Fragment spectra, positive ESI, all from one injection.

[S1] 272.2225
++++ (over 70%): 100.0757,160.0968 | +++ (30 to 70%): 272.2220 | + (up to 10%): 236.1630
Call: Likely formula C15H29NO3 ([M+H]+, ion C15H30NO3+). Estimated probability 0.96. Eluted at 7.2 min.
Peak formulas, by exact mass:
- 272.2220 C15H30NO3+ precursor
- 160.0968 C7H14NO3+ (loss of C8H16)
- 100.0757 C5H10NO+ (loss of C10H20O2)

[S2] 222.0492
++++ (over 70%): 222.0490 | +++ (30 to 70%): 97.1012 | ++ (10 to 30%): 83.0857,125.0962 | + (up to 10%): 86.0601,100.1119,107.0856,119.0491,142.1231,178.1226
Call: Likely formula C8H16BrNO ([M+H]+, ion C8H17BrNO+). Likely class: Fatty Acyls. Estimated probability 0.92. Eluted at 7.0 min.
Structure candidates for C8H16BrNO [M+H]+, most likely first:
- 0.50 8-bromooctanamide, NC(=O)CCCCCCCBr
- 0.50 something else
Peak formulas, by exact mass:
- 222.0490 C8H17BrNO+ precursor
- 142.1231 C8H16NO+ (loss of HBr)
- 107.0856 C8H11+ (loss of H6BrNO)
- 100.1119 C6H14N+ (loss of C2H3BrO)
- 97.1012 C7H13+ (loss of CH4BrNO)
- 86.0601 C4H8NO+ (loss of C4H9Br)
- 83.0857 C6H11+ (loss of C2H6BrNO)

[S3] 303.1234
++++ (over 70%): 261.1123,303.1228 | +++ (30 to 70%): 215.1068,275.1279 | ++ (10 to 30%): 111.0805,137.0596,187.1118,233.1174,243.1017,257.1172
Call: Composition C17H19O5+; not identified further. Estimated probability 1.00. Eluted at 7.2 min.
Peak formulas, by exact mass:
- 303.1228 C17H19O5+ precursor
- 275.1279 C16H19O4+ (loss of CO)
- 261.1123 C15H17O4+ (loss of C2H2O)
- 257.1172 C16H17O3+ (loss of CH2O2)
- 243.1017 C15H15O3+ (loss of C2H4O2)
- 233.1174 C14H17O3+ (loss of C3H2O2)
- 215.1068 C14H15O2+ (loss of C3H4O3)
- 187.1118 C13H15O+ (loss of C4H4O4)
- 137.0596 C8H9O2+ (loss of C9H10O3)
- 111.0805 C7H11O+ (loss of C10H8O4)

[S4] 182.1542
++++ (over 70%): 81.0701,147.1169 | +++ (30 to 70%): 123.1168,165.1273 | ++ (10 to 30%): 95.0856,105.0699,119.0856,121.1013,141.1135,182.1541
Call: Composition C11H20NO+; not identified further. Estimated probability 0.99. Eluted at 7.3 min.
Peak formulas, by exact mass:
- 182.1541 C11H20NO+ precursor
- 165.1273 C11H17O+ (loss of NH3)
- 147.1169 C11H15+ (loss of H2O + NH3)
- 123.1168 C9H15+ (loss of C2H5NO)
- 121.1013 C9H13+ (loss of C2H7NO)
- 119.0856 C9H11+ (loss of C2H9NO)
- 105.0699 C8H9+ (loss of C3H11NO)
- 95.0856 C7H11+ (loss of C4H9NO)
- 81.0701 C6H9+ (loss of C5H11NO)

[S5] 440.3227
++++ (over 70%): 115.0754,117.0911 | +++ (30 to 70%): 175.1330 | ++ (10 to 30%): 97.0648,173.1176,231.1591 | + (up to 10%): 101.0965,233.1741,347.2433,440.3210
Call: Likely formula C21H42O8 ([M+NH4]+, ion C21H46NO8+). Likely class: Organooxygen compounds. Estimated probability 0.98. Eluted at 7.2 min.
Structure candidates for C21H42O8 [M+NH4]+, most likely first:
- 0.13 CC(O)COC(C)COC(C)COC(C)COC(C)COC(C)COCC1CO1 (in silico)
- 0.87 something else
Peak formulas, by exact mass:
- 440.3210 C21H46NO8+ precursor
- 233.1741 C12H25O4+
- 231.1591 C12H23O4+
- 175.1330 C9H19O3+
- 173.1176 C9H17O3+
- 117.0911 C6H13O2+
- 115.0754 C6H11O2+
- 101.0965 C6H13O+
- 97.0648 C6H9O+

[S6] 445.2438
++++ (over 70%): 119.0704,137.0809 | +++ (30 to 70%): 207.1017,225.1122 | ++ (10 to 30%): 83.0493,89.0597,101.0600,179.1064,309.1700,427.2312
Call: Ion formula probably C22H37O9+. Estimated probability 0.88. Eluted at 7.0 min.
Peak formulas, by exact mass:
- 309.1700 C17H25O5+ (loss of C5H12O4)
- 225.1122 C12H17O4+
- 207.1017 C12H15O3+
- 179.1064 C11H15O2+
- 137.0809 C5H13O4+
- 119.0704 C5H11O3+
- 101.0600 C5H9O2+
- 89.0597 C4H9O2+
- 83.0493 C5H7O+

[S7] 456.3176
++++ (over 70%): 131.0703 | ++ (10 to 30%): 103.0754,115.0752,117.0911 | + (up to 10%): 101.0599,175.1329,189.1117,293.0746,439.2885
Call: Likely formula C21H42O9 ([M+NH4]+, ion C21H46NO9+). Likely class: Organooxygen compounds. Estimated probability 0.98. Eluted at 7.2 min.
Structure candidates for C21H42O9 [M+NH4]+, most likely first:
- 0.19 CC(O)COC(C)COC(C)COC(C)COC(C)COC(C)COC(C)C(=O)O (in silico)
- 0.08 CC(O)COC(C)COC(C)COC(C)COC(C)COC(C)COCCC(=O)O
- 0.73 something else
Peak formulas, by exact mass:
- 175.1329 C9H19O3+
- 131.0703 C6H11O3+
- 117.0911 C6H13O2+
- 115.0752 C6H11O2+
- 103.0754 C5H11O2+
- 101.0599 C5H9O2+

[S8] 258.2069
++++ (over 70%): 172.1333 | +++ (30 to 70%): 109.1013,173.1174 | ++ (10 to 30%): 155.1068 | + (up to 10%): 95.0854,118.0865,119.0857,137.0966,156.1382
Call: Composition C14H28NO3+; not identified further. Estimated probability 0.99. Eluted at 7.1 min.
Peak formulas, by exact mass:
- 173.1174 C9H17O3+ (loss of C5H11N)
- 172.1333 C9H18NO2+ (loss of C5H10O)
- 155.1068 C9H15O2+ (loss of C5H13NO)
- 119.0857 C9H11+ (loss of C5H17NO3)
- 109.1013 C8H13+ (loss of C6H15NO3)

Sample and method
Acquired on: Q Exactive
This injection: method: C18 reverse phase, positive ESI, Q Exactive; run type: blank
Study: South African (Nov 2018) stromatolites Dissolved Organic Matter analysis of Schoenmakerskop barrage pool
